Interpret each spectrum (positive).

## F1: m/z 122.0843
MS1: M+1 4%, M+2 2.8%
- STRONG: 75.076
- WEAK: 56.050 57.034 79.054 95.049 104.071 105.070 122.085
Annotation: Unknown. It comes off at 12.8 min. Collision energy 53.

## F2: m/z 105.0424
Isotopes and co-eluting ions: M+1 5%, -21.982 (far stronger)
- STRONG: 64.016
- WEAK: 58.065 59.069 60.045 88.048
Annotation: The ion is C4H6N2Na+. Another ion of the same compound would help confirm this. It comes off at 12.8 min. Collision energy 53.
Annotated peaks: 64.016 C2H3NNa+

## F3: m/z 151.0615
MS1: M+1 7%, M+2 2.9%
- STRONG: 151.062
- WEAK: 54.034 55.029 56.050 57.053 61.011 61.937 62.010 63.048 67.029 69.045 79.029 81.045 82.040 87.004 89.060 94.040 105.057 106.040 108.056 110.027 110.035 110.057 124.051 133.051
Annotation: The ion is C6H7N4O+. Class: Imidazopyrimidines. It comes off at 12.8 min. Collision energy 53.
Annotated peaks: 54.034 C3H4N+ | 55.029 C2H3N2+ | 56.050 C3H6N+ | 67.029 C3H3N2+ | 69.045 C3H5N2+ | 79.029 C4H3N2+ | 81.045 C4H5N2+ | 82.040 C3H4N3+ | 94.040 C4H4N3+ | 106.040 C5H4N3+ | 108.056 C5H6N3+ | 110.035 C4H4N3O+ | 124.051 C5H6N3O+ | 133.051 C6H5N4+ | 151.062 precursor

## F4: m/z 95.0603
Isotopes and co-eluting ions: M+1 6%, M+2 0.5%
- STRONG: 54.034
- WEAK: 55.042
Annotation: The ion is C5H7N2+. It comes off at 12.9 min. Collision energy 53.
Annotated peaks: 54.034 C3H4N+

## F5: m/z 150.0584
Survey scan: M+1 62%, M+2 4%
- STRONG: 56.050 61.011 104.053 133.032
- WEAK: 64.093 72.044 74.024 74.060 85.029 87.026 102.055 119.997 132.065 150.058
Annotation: [M+H]+ of Methionine (C5H11NO2S); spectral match. CSCCC(N)C(=O)O. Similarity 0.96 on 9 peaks. It comes off at 12.9 min. Collision energy 53.
Annotated peaks: 56.050 C3H6N+ | 61.011 C2H5S+ | 74.024 C2H4NO2+ | 74.060 C3H8NO+ | 85.029 C4H5O2+ | 87.026 C4H7S+ | 102.055 C4H8NO2+ | 104.053 C4H10NS+ | 133.032 C5H9O2S+ | 150.058 precursor

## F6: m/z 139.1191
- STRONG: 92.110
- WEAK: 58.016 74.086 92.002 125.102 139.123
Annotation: Unknown. It comes off at 13.0 min. Collision energy 53.

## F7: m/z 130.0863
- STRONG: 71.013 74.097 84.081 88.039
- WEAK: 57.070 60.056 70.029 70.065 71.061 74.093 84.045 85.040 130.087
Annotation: Likely formula C6H11NO2 ([M+H]+, ion C6H12NO2+). It comes off at 13.0 min. Collision energy 53.
Annotated peaks: 57.070 C4H9+ | 70.029 C3H4NO+ | 70.065 C4H8N+ | 71.013 C3H3O2+ | 74.097 C4H12N+ | 84.045 C4H6NO+ | 84.081 C5H10N+ | 88.039 C3H6NO2+ | 130.087 precursor
Possible structures for C6H11NO2 [M+H]+ (probability): CC(C)NC(=O)C=CO (in silico) 9% | 3-propoxyprop-2-enamide, CCCOC=CC(N)=O 3% | 3-hydroxy-N-propylprop-2-enamide, CCCNC(=O)C=CO 3% | something else 85%

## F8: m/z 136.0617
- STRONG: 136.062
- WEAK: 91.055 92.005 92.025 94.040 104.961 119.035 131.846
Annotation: The ion is C5H6N5+. It comes off at 13.0 min. Collision energy 53.
Annotated peaks: 92.025 C4H2N3+ | 94.040 C4H4N3+ | 119.035 C5H3N4+ | 136.062 precursor

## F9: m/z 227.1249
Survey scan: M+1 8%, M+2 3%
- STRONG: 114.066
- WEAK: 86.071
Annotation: The ion is C8H15N6O2+. It comes off at 13.1 min. Collision energy 53.
Annotated peaks: 114.066 C4H8N3O+

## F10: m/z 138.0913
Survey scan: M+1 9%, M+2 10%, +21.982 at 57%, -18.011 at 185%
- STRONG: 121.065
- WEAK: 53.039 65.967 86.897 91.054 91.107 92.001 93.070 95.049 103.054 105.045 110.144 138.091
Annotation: The ion is C8H12NO+. Class: Benzene and substituted derivatives. It comes off at 13.1 min. Collision energy 53.
Annotated peaks: 53.039 C4H5+ | 91.054 C7H7+ | 93.070 C7H9+ | 95.049 C6H7O+ | 103.054 C8H7+ | 121.065 C8H9O+ | 138.091 precursor

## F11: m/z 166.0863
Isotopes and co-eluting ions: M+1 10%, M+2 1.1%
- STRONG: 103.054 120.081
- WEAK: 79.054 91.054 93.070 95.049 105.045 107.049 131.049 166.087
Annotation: Phenylalanine, C9H11NO2, [M+H]+, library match (level 2). SMILES NC(Cc1ccccc1)C(=O)O. (Organic acids and derivatives > Carboxylic acids and derivatives). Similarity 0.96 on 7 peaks. It comes off at 13.1 min. Collision energy 53.
Annotated peaks: 79.054 C6H7+ from *c1ccccc1 | 91.054 C7H7+ benzyl/tropylium | 93.070 C7H9+ from *Cc1ccccc1 | 95.049 C6H7O+ | 103.054 C8H7+ | 107.049 C7H7O+ | 120.081 C8H10N+ phenylalanine immonium | 166.087 precursor

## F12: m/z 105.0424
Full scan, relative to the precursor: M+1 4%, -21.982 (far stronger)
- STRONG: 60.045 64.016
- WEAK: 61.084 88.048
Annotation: The ion is C4H6N2Na+. Another ion of the same compound would help confirm this. It comes off at 13.2 min. Collision energy 53.
Annotated peaks: 64.016 C2H3NNa+

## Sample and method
Sample origin: Mus musculus
Acquired on: Thermo Q Exactive Orbitrap
Dose: 3 µg per mouse
Treatment: intracerebroventricular leptin
Material: duodenum intestinal content
Time: 4 h after injection
Run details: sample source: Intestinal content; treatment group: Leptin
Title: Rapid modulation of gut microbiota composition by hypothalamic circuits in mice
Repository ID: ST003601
